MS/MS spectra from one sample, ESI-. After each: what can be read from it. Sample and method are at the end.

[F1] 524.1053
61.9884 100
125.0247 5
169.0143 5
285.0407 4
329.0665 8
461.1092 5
Precursor ion composition C22H22NO14-; no structure assigned. CE 27.5.
Assigned peaks: 125.0247 C6H5O3- | 169.0143 C7H5O5- | 329.0665 C17H13O7-

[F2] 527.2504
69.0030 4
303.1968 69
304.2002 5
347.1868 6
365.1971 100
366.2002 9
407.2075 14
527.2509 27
C26H39O11-; most likely C26H40O11 as [M-H]-. No structure assigned. Class: Prenol lipids. CE 27.5.
Assigned peaks: 303.1968 C19H27O3- | 347.1868 C20H27O5- | 365.1971 C20H29O6- | 407.2075 C22H31O7- | 527.2509 precursor

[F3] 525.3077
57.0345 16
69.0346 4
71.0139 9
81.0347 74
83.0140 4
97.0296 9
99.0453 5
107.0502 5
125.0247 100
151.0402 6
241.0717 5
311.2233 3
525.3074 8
Tentative composition C28H45O9-. CE 27.5.
Assigned peaks: 57.0345 C3H5O- | 71.0139 C3H3O2- | 81.0347 C5H5O- | 83.0140 C4H3O2- | 97.0296 C5H5O2- | 99.0453 C5H7O2- | 107.0502 C7H7O- | 125.0247 C6H5O3- | 151.0402 C8H7O3- | 241.0717 C11H13O6- | 525.3074 precursor

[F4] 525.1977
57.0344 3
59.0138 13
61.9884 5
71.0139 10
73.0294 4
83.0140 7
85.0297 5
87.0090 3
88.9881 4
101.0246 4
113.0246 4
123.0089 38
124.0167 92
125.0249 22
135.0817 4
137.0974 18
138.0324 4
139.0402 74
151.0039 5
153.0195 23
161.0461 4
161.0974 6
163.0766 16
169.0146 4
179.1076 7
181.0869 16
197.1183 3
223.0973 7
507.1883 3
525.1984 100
C25H33O12-; most likely C25H34O12 as [M-H]-. No structure assigned. CE 27.5.
Assigned peaks: 59.0138 C2H3O2- | 71.0139 C3H3O2- | 73.0294 C3H5O2- | 83.0140 C4H3O2- | 85.0297 C4H5O2- | 88.9881 C2HO4- | 101.0246 C4H5O3- | 124.0167 C6H4O3-• | 125.0249 C6H5O3- | 135.0817 C9H11O- | 137.0974 C9H13O- | 139.0402 C7H7O3- | 153.0195 C7H5O4- | 161.0974 C11H13O- | 163.0766 C10H11O2- | 169.0146 C7H5O5- | 179.1076 C11H15O2- | 181.0869 C10H13O3- | 223.0973 C12H15O4- | 525.1984 precursor

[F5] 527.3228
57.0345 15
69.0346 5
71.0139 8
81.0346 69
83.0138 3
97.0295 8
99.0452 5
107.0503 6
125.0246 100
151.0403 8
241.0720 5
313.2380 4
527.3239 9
Tentative composition C28H47O9-. CE 27.5.
Assigned peaks: 57.0345 C3H5O- | 69.0346 C4H5O- | 71.0139 C3H3O2- | 81.0346 C5H5O- | 97.0295 C5H5O2- | 99.0452 C5H7O2- | 107.0503 C7H7O- | 125.0246 C6H5O3- | 151.0403 C8H7O3- | 241.0720 C11H13O6- | 527.3239 precursor

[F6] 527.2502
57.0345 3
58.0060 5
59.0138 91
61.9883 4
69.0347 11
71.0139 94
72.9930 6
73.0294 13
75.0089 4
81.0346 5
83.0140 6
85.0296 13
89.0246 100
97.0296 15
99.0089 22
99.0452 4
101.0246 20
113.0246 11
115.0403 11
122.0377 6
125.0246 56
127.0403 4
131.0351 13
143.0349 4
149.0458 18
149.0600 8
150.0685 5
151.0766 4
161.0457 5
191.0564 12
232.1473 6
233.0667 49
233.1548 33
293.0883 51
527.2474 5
Level 3: related to the [M-H]- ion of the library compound, CC(C)=CCc1cc(OC2OC(COC3OCC(O)(CO)C3O)C(O)C(O)C2O)ccc1O, with +C4H8 (+56.0626 Da). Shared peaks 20, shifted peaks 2. Formula C26H40O11, [M-H]-. Treat the relationship as a lead only. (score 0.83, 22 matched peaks). CE 27.5.
Assigned peaks: 59.0138 C2H3O2- | 69.0347 C4H5O- | 71.0139 C3H3O2- | 73.0294 C3H5O2- | 81.0346 C5H5O- | 85.0296 C4H5O2- | 89.0246 C3H5O3- | 97.0296 C5H5O2- | 99.0089 C4H3O3- | 101.0246 C4H5O3- | 113.0246 C5H5O3- | 115.0403 C5H7O3- | 125.0246 C6H5O3- | 131.0351 C5H7O4- | 143.0349 C6H7O4- | 149.0458 C5H9O5- | 161.0457 C6H9O5- | 191.0564 C7H11O6- | 233.0667 C9H13O7- | 233.1548 C15H21O2- | 293.0883 C11H17O9- | 527.2474 precursor

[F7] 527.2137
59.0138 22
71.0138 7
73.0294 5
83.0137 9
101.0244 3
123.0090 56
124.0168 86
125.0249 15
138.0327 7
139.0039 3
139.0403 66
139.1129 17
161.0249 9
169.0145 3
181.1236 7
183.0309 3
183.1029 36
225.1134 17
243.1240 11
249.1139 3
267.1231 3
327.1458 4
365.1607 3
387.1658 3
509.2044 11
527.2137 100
C25H35O12-; most likely C25H36O12 as [M-H]-. No structure assigned. CE 27.5.
Assigned peaks: 59.0138 C2H3O2- | 71.0138 C3H3O2- | 73.0294 C3H5O2- | 83.0137 C4H3O2- | 124.0168 C6H4O3-• | 125.0249 C6H5O3- | 139.0403 C7H7O3- | 139.1129 C9H15O- | 161.0249 C9H5O3- | 181.1236 C11H17O2- | 183.1029 C10H15O3- | 225.1134 C12H17O4- | 243.1240 C12H19O5- | 327.1458 C16H23O7- | 509.2044 C25H33O11- loss of H2O | 527.2137 precursor

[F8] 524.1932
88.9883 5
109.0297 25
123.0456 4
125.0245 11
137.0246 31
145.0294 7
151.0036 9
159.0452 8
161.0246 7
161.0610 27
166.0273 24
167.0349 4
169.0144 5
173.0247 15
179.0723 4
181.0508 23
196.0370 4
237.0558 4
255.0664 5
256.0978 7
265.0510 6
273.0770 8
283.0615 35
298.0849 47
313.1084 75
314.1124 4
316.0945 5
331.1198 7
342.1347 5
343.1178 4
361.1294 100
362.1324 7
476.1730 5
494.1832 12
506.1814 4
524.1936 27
Tentative composition C28H30NO9-. CE 27.5.
Assigned peaks: 88.9883 C2HO4- | 109.0297 C6H5O2- | 125.0245 C6H5O3- | 137.0246 C7H5O3- | 145.0294 C9H5O2- | 159.0452 C10H7O2- | 161.0246 C9H5O3- | 161.0610 C10H9O2- | 166.0273 C8H6O4-• | 167.0349 C8H7O4- | 169.0144 C7H5O5- | 179.0723 C10H11O3- | 181.0508 C9H9O4- | 237.0558 C15H9O3- | 255.0664 C15H11O4- | 256.0978 C15H14NO3- | 265.0510 C16H9O4- | 273.0770 C15H13O5- | 283.0615 C16H11O5- | 298.0849 C17H14O5-• | 313.1084 C18H17O5- | 331.1198 C18H19O6- | 342.1347 C19H20NO5- | 361.1294 C19H21O7- | 476.1730 C27H26NO7- loss of CH4O2 | 494.1832 C27H28NO8- loss of CH2O | 506.1814 C28H28NO8- loss of H2O | 524.1936 precursor

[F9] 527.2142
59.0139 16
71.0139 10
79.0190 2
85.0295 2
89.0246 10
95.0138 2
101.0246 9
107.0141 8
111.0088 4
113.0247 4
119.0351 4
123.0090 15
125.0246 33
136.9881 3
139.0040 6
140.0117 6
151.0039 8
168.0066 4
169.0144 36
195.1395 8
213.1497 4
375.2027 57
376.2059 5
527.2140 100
C25H35O12-; most likely C25H36O12 as [M-H]-. No structure assigned. CE 27.5.
Assigned peaks: 59.0139 C2H3O2- | 71.0139 C3H3O2- | 85.0295 C4H5O2- | 89.0246 C3H5O3- | 95.0138 C5H3O2- | 101.0246 C4H5O3- | 111.0088 C5H3O3- | 113.0247 C5H5O3- | 119.0351 C4H7O4- | 125.0246 C6H5O3- | 140.0117 C6H4O4-• | 169.0144 C7H5O5- | 195.1395 C12H19O2- | 213.1497 C12H21O3- | 375.2027 C18H31O8- | 527.2140 precursor

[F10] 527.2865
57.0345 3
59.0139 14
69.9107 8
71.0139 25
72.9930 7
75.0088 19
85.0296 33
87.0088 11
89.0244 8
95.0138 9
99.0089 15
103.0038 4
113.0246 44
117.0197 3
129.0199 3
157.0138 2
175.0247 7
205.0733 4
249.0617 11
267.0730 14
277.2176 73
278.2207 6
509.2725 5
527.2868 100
C27H43O10-; most likely C27H44O10 as [M-H]-. No structure assigned. CE 27.5.
Candidates for C27H44O10 [M-H]-, with the chance of each: CCC=CCC=CCC=CCCCCCCCC(=O)OCC(O)COC1OC(C(=O)O)C(O)C(O)C1O (in silico) 0.15 | CCC=CCC=CCC=CCCCCCCCC(=O)OCC(CO)OC1OC(C(=O)O)C(O)C(O)C1O (in silico) 0.03 | other 0.82
Assigned peaks: 59.0139 C2H3O2- | 71.0139 C3H3O2- | 72.9930 C2HO3- | 75.0088 C2H3O3- | 85.0296 C4H5O2- | 87.0088 C3H3O3- | 89.0244 C3H5O3- | 95.0138 C5H3O2- | 99.0089 C4H3O3- | 103.0038 C3H3O4- | 113.0246 C5H5O3- | 117.0197 C4H5O4- | 175.0247 C6H7O6- | 249.0617 C9H13O8- | 267.0730 C9H15O9- | 277.2176 C18H29O2- | 527.2868 precursor

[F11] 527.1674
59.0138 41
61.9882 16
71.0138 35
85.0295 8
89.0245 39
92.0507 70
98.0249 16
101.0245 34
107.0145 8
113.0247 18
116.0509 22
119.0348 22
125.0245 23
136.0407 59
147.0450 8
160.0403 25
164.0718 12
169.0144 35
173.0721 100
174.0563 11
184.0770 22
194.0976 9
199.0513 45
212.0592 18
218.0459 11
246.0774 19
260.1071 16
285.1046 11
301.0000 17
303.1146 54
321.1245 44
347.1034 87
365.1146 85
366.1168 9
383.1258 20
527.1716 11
Composition C26H27N2O10-; not identified further. CE 27.5.
Assigned peaks: 59.0138 C2H3O2- | 71.0138 C3H3O2- | 85.0295 C4H5O2- | 89.0245 C3H5O3- | 92.0507 C6H6N- | 98.0249 C4H4NO2- | 101.0245 C4H5O3- | 113.0247 C5H5O3- | 116.0509 C8H6N- | 119.0348 C4H7O4- | 125.0245 C6H5O3- | 136.0407 C7H6NO2- | 147.0450 C9H7O2- | 160.0403 C9H6NO2- | 164.0718 C9H10NO2- | 169.0144 C7H5O5- | 173.0721 C10H9N2O- | 174.0563 C10H8NO2- | 184.0770 C12H10NO- | 194.0976 C14H12N- | 199.0513 C11H7N2O2- | 212.0592 C12H8N2O2-• | 218.0459 C11H8NO4- | 246.0774 C13H12NO4- | 285.1046 C19H13N2O- | 303.1146 C19H15N2O2- | 321.1245 C19H17N2O3- | 347.1034 C20H15N2O4- | 365.1146 C20H17N2O5- | 383.1258 C20H19N2O6- | 527.1716 precursor

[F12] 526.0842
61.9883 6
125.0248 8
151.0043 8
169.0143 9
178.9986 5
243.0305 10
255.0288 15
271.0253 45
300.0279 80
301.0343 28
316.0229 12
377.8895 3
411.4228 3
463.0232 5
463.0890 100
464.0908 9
No confident match or formula. CE 27.5.

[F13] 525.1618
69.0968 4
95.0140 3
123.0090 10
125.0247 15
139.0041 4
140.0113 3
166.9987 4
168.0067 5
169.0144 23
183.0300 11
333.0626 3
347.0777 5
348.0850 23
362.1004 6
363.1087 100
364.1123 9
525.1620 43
C24H29O13-; most likely C24H30O13 as [M-H]-. No structure assigned. CE 27.5.
Assigned peaks: 125.0247 C6H5O3- | 169.0144 C7H5O5- | 183.0300 C8H7O5- | 347.0777 C17H15O8- | 348.0850 C17H16O8-• | 363.1087 C18H19O8- | 525.1620 precursor

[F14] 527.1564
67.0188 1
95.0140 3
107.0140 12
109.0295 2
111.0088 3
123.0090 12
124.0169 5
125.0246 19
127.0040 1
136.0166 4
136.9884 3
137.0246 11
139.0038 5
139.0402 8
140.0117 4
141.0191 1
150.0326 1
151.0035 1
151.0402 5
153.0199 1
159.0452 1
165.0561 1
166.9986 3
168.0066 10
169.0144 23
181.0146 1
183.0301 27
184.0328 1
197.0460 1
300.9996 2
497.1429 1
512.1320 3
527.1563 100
Tentative composition C27H27O11-. CE 27.5.
Assigned peaks: 95.0140 C5H3O2- | 109.0295 C6H5O2- | 111.0088 C5H3O3- | 124.0169 C6H4O3-• | 125.0246 C6H5O3- | 127.0040 C5H3O4- | 136.0166 C7H4O3-• | 137.0246 C7H5O3- | 139.0402 C7H7O3- | 140.0117 C6H4O4-• | 141.0191 C6H5O4- | 151.0402 C8H7O3- | 168.0066 C7H4O5-• | 169.0144 C7H5O5- | 183.0301 C8H7O5- | 512.1320 C26H24O11-• | 527.1563 precursor

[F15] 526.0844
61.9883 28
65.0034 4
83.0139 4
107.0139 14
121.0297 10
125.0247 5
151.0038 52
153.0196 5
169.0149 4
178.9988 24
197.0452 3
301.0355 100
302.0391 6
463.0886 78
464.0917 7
Not annotated. CE 27.5.

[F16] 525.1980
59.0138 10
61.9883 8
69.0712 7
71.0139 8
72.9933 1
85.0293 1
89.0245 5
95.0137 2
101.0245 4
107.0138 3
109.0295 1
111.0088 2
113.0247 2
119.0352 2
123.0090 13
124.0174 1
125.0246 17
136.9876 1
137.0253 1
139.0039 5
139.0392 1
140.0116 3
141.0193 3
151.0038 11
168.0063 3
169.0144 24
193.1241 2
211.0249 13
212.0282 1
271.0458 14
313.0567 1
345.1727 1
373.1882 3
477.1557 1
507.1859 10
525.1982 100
Composition C25H33O12-; not identified further. CE 27.5.
Assigned peaks: 59.0138 C2H3O2- | 69.0712 C5H9- | 71.0139 C3H3O2- | 72.9933 C2HO3- | 85.0293 C4H5O2- | 89.0245 C3H5O3- | 95.0137 C5H3O2- | 101.0245 C4H5O3- | 111.0088 C5H3O3- | 113.0247 C5H5O3- | 119.0352 C4H7O4- | 125.0246 C6H5O3- | 140.0116 C6H4O4-• | 141.0193 C6H5O4- | 168.0063 C7H4O5-• | 169.0144 C7H5O5- | 193.1241 C12H17O2- | 211.0249 C9H7O6- | 271.0458 C11H11O8- | 313.0567 C13H13O9- | 373.1882 C18H29O8- | 525.1982 precursor

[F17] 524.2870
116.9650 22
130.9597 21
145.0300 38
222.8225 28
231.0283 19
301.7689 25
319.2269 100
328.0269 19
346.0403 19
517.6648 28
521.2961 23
Unassigned. CE 27.5.

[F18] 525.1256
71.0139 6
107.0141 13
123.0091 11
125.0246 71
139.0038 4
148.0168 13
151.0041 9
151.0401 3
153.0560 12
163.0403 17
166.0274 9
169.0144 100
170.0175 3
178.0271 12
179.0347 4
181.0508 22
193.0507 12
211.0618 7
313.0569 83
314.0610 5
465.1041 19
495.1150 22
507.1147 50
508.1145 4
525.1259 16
Composition C23H25O14-; not identified further. CE 27.5.
Assigned peaks: 71.0139 C3H3O2- | 125.0246 C6H5O3- | 153.0560 C8H9O3- | 163.0403 C9H7O3- | 169.0144 C7H5O5- | 178.0271 C9H6O4-• | 179.0347 C9H7O4- | 181.0508 C9H9O4- | 193.0507 C10H9O4- | 211.0618 C10H11O5- | 313.0569 C13H13O9- | 465.1041 C21H21O12- loss of C2H4O2 | 495.1150 C22H23O13- loss of CH2O | 507.1147 C23H23O13- loss of H2O | 525.1259 precursor

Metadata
Organism listed for the study: Persicaria chinensis
Instrument: Q Exactive
Data set: Reference metabolome of Persicaria chinensis, several tissues, redundant spectra removed
